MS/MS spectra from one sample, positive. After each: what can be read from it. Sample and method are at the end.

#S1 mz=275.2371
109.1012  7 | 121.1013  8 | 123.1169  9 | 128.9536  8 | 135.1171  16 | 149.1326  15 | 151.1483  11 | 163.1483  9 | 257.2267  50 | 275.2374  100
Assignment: Likely formula C19H30O ([M+H]+, ion C19H31O+). Elutes at 1802 s.
Annotated peaks: 109.1012: C8H13+; 121.1013: C9H13+; 123.1169: C9H15+; 135.1171: C10H15+; 149.1326: C11H17+; 151.1483: C11H19+; 163.1483: C12H19+; 257.2267: C19H29+; 275.2374: C19H31O+ precursor

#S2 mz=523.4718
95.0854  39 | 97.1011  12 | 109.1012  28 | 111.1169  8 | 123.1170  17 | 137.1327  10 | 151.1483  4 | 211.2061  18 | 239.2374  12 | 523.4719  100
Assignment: The ion is C33H63O4+. Class: Glycerolipids. Elutes at 4176 s.
Annotated peaks: 95.0854: C7H11+; 97.1011: C7H13+; 109.1012: C8H13+; 111.1169: C8H15+; 123.1170: C9H15+; 137.1327: C10H17+; 151.1483: C11H19+; 211.2061: C14H27O+; 239.2374: C16H31O+; 523.4719: C33H63O4+ precursor

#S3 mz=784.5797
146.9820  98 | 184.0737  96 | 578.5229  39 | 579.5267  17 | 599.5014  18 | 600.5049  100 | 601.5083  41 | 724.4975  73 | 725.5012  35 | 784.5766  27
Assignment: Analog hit: PC 34:1 | [M+Na]+ | delta +2.0157 | +H2. Likely C42H84NO8P, observed as [M+Na]+. The link is tentative. Elutes at 3360 s.
Annotated peaks: 146.9820: C2H5NaO4P+; 784.5766: C42H84NNaO8P+ precursor

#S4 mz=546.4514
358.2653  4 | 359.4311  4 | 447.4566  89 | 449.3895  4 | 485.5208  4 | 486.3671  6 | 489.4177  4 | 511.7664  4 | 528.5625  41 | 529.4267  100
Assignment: The ion is C34H60NO4+. Elutes at 2703 s.
Annotated peaks: 447.4566: C31H59O+; 529.4267: C34H57O4+

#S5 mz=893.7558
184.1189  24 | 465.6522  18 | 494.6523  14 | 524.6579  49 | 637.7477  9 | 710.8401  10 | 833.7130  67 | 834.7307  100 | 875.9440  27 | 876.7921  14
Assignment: The ion is C53H101N2O8+. This ion alone may not settle the call. Elutes at 4022 s.
Annotated peaks: 833.7130: C51H95NO7+•; 834.7307: C52H98O7+•

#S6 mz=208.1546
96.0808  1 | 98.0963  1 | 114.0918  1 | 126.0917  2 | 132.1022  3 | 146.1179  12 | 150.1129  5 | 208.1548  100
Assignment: The ion is C9H22NO4+. Elutes at 195 s.
Annotated peaks: 96.0808: C6H10N+; 98.0963: C6H12N+; 114.0918: C6H12NO+; 126.0917: C7H12NO+; 132.1022: C6H14NO2+; 146.1179: C7H16NO2+; 150.1129: C6H16NO3+; 208.1548: C9H22NO4+ precursor

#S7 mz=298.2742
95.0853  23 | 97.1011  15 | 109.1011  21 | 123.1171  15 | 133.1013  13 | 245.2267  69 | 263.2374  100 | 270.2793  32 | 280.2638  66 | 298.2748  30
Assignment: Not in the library, but it fragments like FA 18:2 offset by +17.0265 = +H3N. That gives C18H36NO2+. The link is tentative. Elutes at 1032 s.
Annotated peaks: 95.0853: C7H11+; 97.1011: C7H13+; 109.1011: C8H13+; 123.1171: C9H15+; 133.1013: C10H13+; 245.2267: C18H29+; 263.2374: C18H31O+; 280.2638: C18H34NO+; 298.2748: C18H36NO2+ precursor

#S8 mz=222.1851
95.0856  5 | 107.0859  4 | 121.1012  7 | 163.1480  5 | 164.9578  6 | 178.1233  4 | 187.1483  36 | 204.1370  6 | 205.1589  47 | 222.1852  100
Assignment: The ion is C14H24NO+. Elutes at 1123 s.
Annotated peaks: 95.0856: C7H11+; 107.0859: C8H11+; 121.1012: C9H13+; 163.1480: C12H19+; 178.1233: C11H16NO+; 187.1483: C14H19+; 205.1589: C14H21O+; 222.1852: C14H24NO+ precursor

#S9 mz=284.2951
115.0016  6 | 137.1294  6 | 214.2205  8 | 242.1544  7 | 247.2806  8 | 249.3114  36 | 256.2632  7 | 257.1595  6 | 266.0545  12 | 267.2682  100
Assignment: The ion is C18H38NO+. Elutes at 16 s.
Annotated peaks: 256.2632: C16H34NO+; 267.2682: C18H35O+

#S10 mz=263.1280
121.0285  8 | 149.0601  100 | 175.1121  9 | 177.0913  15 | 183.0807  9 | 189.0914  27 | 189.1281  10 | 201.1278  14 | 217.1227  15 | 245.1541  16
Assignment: The ion is C15H19O4+. Elutes at 413 s.
Annotated peaks: 121.0285: C7H5O2+; 149.0601: C9H9O2+; 175.1121: C12H15O+; 177.0913: C11H13O2+; 183.0807: C13H11O+; 189.0914: C12H13O2+; 189.1281: C13H17O+; 201.1278: C14H17O+; 217.1227: C14H17O2+

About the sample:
Organism: Homo sapiens
MS platform: LTQ Orbitrap Velos
Material: Calu-3 2B4 cells
Time: 7 hours
Method: lipidomics, positive mode
Treatment: mock infection
Project: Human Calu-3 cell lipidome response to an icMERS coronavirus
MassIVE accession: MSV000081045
